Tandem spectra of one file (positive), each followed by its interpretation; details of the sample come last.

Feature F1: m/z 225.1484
1. 97.065 42 C6H9O+
2. 151.075 47 C9H11O2+ (C4H10O lost)
3. 165.127 42 C11H17O+ (C2H4O2 lost)
4. 169.086 856 C9H13O3+ (C4H8 lost)
5. 179.143 60 C12H19O+ (CH2O2 lost)
6. 207.138 1000 C13H19O2+ (H2O lost)
7. 225.149 290 C13H21O3+ (precursor)
-> Ion C13H21O3+, likely [M+H]+ of C13H20O3; structure open. (p = 0.99). RT = 12.9 min

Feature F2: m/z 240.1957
1. 100.112 306 C6H14N+
2. 113.096 601 C7H13O+
3. 141.091 1000 C8H13O2+ (C6H13N lost)
4. 240.196 137 C14H26NO2+ (precursor)
-> Ion C14H26NO2+, likely [M+H]+ of C14H25NO2; structure open. (p = 0.96). RT = 12.9 min

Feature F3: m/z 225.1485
1. 165.091 44 C10H13O2+ (C3H8O lost)
2. 165.127 52 C11H17O+ (C2H4O2 lost)
3. 169.086 1000 C9H13O3+ (C4H8 lost)
4. 179.143 78 C12H19O+ (CH2O2 lost)
5. 207.138 949 C13H19O2+ (H2O lost)
6. 225.148 248 C13H21O3+ (precursor)
-> Ion C13H21O3+, likely [M+H]+ of C13H20O3; structure open. (p = 0.99). RT = 12.9 min

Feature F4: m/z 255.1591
1. 57.070 121 C4H9+
2. 125.096 41 C8H13O+
3. 153.091 60 C9H13O2+
4. 167.070 46 C9H11O3+ (C5H12O lost)
5. 181.086 730 C10H13O3+ (C4H10O lost)
6. 199.096 1000 C10H15O4+ (C4H8 lost)
7. 209.153 109 C13H21O2+ (CH2O2 lost)
8. 223.133 187 C13H19O3+ (CH4O lost)
9. 237.148 58 C14H21O3+ (H2O lost)
10. 255.160 137 C14H23O4+ (precursor)
-> The ion is C14H23O4+. (p = 1.00). RT = 12.9 min

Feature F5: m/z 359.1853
1. 69.033 88 C4H5O+
2. 83.049 56 C5H7O+
3. 115.075 59 C6H11O2+
4. 135.081 64 C9H11O+
5. 149.060 290 C9H9O2+
6. 149.096 83 C10H13O+
7. 161.096 188 C11H13O+
8. 162.104 66
9. 163.075 86 C10H11O2+
10. 173.096 228 C12H13O+
11. 187.112 62 C13H15O+
12. 191.070 245 C11H11O3+
13. 197.096 52 C14H13O+
14. 199.111 79 C14H15O+
15. 201.091 139 C13H13O2+
16. 215.106 121 C14H15O2+
17. 225.091 59 C15H13O2+
18. 227.106 122 C15H15O2+
19. 229.086 58 C14H13O3+
20. 239.143 188 C17H19O+
21. 243.102 104 C15H15O3+
22. 253.159 78 C18H21O+
23. 257.153 105 C17H21O2+
24. 263.143 63 C19H19O+ (C2H8O4 lost)
25. 267.138 197 C18H19O2+ (C3H8O3 lost)
26. 271.096 70 C16H15O4+ (C5H12O lost)
27. 281.153 263 C19H21O2+ (C2H6O3 lost)
28. 283.133 81 C18H19O3+ (C3H8O2 lost)
29. 285.148 1000 C18H21O3+ (C3H6O2 lost)
30. 286.152 89
31. 299.164 216 C19H23O3+ (C2H4O2 lost)
32. 309.148 239 C20H21O3+ (CH6O2 lost)
33. 313.180 55 C20H25O3+ (CH2O2 lost)
34. 327.159 305 C20H23O4+ (CH4O lost)
35. 341.176 59
36. 359.184 146 C21H27O5+ (precursor)
-> The ion is C21H27O5+. (p = 1.00). RT = 13.0 min

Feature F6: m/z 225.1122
1. 57.070 58 C4H9+
2. 95.049 111 C6H7O+
3. 109.028 172 C6H5O2+
4. 127.039 122 C6H7O3+ (C6H10O lost)
5. 137.023 42 C7H5O3+ (C5H12O lost)
6. 151.075 78 C9H11O2+ (C3H6O2 lost)
7. 155.034 133 C7H7O4+ (C5H10 lost)
8. 165.091 50 C10H13O2+ (C2H4O2 lost)
9. 169.050 1000 C8H9O4+ (C4H8 lost)
10. 169.086 224 C9H13O3+ (C3H4O lost)
11. 207.138 205
12. 225.109 85
-> Ion C12H17O4+, likely [M+H]+ of C12H16O4; structure open. (p = 0.96). RT = 13.1 min

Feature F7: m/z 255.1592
1. 139.075 104 C8H11O2+
2. 153.091 48 C9H13O2+
3. 167.070 228 C9H11O3+ (C5H12O lost)
4. 171.102 51 C9H15O3+ (C5H8O lost)
5. 181.086 191 C10H13O3+ (C4H10O lost)
6. 181.122 196 C11H17O2+ (C3H6O2 lost)
7. 195.138 121 C12H19O2+ (C2H4O2 lost)
8. 199.097 151 C10H15O4+ (C4H8 lost)
9. 223.097 270
10. 223.133 1000 C13H19O3+ (CH4O lost)
-> The ion is C14H23O4+. (p = 0.99). RT = 13.1 min

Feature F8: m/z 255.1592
1. 139.075 69 C8H11O2+
2. 167.070 221 C9H11O3+ (C5H12O lost)
3. 181.086 127 C10H13O3+ (C4H10O lost)
4. 181.122 186 C11H17O2+ (C3H6O2 lost)
5. 195.138 124 C12H19O2+ (C2H4O2 lost)
6. 199.096 122 C10H15O4+ (C4H8 lost)
7. 223.098 157
8. 223.133 1000 C13H19O3+ (CH4O lost)
-> The ion is C14H23O4+. (p = 0.99). RT = 13.1 min

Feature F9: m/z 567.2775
1. 141.015 7 C4H6NaO4+
2. 185.042 9 C6H10NaO5+
3. 213.074 6 C8H14NaO5+
4. 301.125 9 C12H22NaO7+
5. 509.271 118 C25H42NaO9+ (C2H2O2 lost)
6. 510.274 32
7. 549.266 45 C27H42NaO10+ (H2O lost)
8. 550.269 13
9. 567.276 1000 C27H44NaO11+ (precursor)
-> Ion C27H44NaO11+, likely [M+Na]+ of C27H44O11; structure open. (p = 0.95). RT = 13.2 min.
Candidates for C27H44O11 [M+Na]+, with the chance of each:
  CC12CCC(C3(O)OC(C(=O)O)C(O)C(O)C3O)CC1CCC1C2C(O)CC2(C)C1CCC2(O)C(O)CO: 10%
  something else: 90%

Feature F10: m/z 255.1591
1. 109.101 134 C8H13+
2. 125.096 42 C8H13O+
3. 135.080 47 C9H11O+
4. 137.096 87 C9H13O+
5. 139.075 141 C8H11O2+
6. 149.132 118 C11H17+
7. 151.148 161 C11H19+
8. 167.070 73 C9H11O3+ (C5H12O lost)
9. 167.143 95 C11H19O+ (C3H4O3 lost)
10. 181.122 64 C11H17O2+ (C3H6O2 lost)
11. 191.143 88 C13H19O+ (CH2O2 + H2O lost)
12. 193.159 64 C13H21O+ (CH2O3 lost)
13. 195.138 1000 C12H19O2+ (C2H4O2 lost)
14. 199.096 42 C10H15O4+ (C4H8 lost)
15. 223.133 316 C13H19O3+ (CH4O lost)
-> The ion is C14H23O4+. (p = 0.99). RT = 13.3 min

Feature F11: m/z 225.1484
1. 57.070 10 C4H9+
2. 95.049 9 C6H7O+
3. 97.064 14 C6H9O+
4. 109.064 12 C7H9O+
5. 109.101 10 C8H13+
6. 111.044 15 C6H7O2+
7. 115.039 18 C5H7O3+
8. 123.080 15 C8H11O+
9. 127.075 9 C7H11O2+ (C6H10O lost)
10. 137.096 16 C9H13O+ (C4H8O2 lost)
11. 147.080 9 C10H11O+ (C3H10O2 lost)
12. 151.075 16 C9H11O2+ (C4H10O lost)
13. 165.091 52 C10H13O2+ (C3H8O lost)
14. 165.127 12 C11H17O+ (C2H4O2 lost)
15. 169.049 42
16. 169.086 193 C9H13O3+ (C4H8 lost)
17. 179.143 18 C12H19O+ (CH2O2 lost)
18. 193.086 26
19. 207.102 9
20. 207.138 186 C13H19O2+ (H2O lost)
21. 225.148 1000 C13H21O3+ (precursor)
-> Ion C13H21O3+, likely [M+H]+ of C13H20O3; structure open. (p = 0.98). RT = 13.3 min

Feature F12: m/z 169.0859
1. 67.054 7 C5H7+
2. 69.033 8 C4H5O+
3. 71.049 8 C4H7O+ (C5H6O2 lost)
4. 81.070 23 C6H9+ (C3H4O3 lost)
5. 83.049 19 C5H7O+ (C4H6O2 lost)
6. 85.028 15 C4H5O2+ (C5H8O lost)
7. 95.049 8 C6H7O+ (C3H6O2 lost)
8. 95.085 123 C7H11+ (C2H2O3 lost)
9. 97.028 8 C5H5O2+ (C4H8O lost)
10. 97.065 25 C6H9O+ (C3H4O2 lost)
11. 99.044 23 C5H7O2+ (C4H6O lost)
12. 99.080 23 C6H11O+ (C3H2O2 lost)
13. 105.070 18 C8H9+ (CH2O2 + H2O lost)
14. 109.028 13 C6H5O2+ (C3H8O lost)
15. 109.065 82 C7H9O+ (C2H4O2 lost)
16. 111.044 14 C6H7O2+ (C3H6O lost)
17. 113.023 45 C5H5O3+ (C4H8 lost)
18. 113.060 12 C6H9O2+ (C3H4O lost)
19. 123.080 116 C8H11O+ (CH2O2 lost)
20. 125.060 55 C7H9O2+ (C2H4O lost)
21. 127.039 61 C6H7O3+ (C3H6 lost)
22. 127.075 167 C7H11O2+ (C2H2O lost)
23. 133.065 16 C9H9O+ (2 H2O lost)
24. 141.070 13
25. 141.091 101 C8H13O2+ (CO lost)
26. 141.118 7
27. 151.075 97 C9H11O2+ (H2O lost)
28. 154.078 8
29. 169.086 1000 C9H13O3+ (precursor)
-> The ion is C9H13O3+. (p = 1.00) May be an in-source fragment of F11. RT = 13.3 min

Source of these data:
Organism: Ostreopsis
Mass spectrometer: LTQ Orbitrap Elite
Extract: PPL solid phase extraction at pH 2
Material: culture supernatant
Study: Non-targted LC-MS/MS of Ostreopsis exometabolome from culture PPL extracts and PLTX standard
Keywords: Ostreopsis, DOM, exometabolome
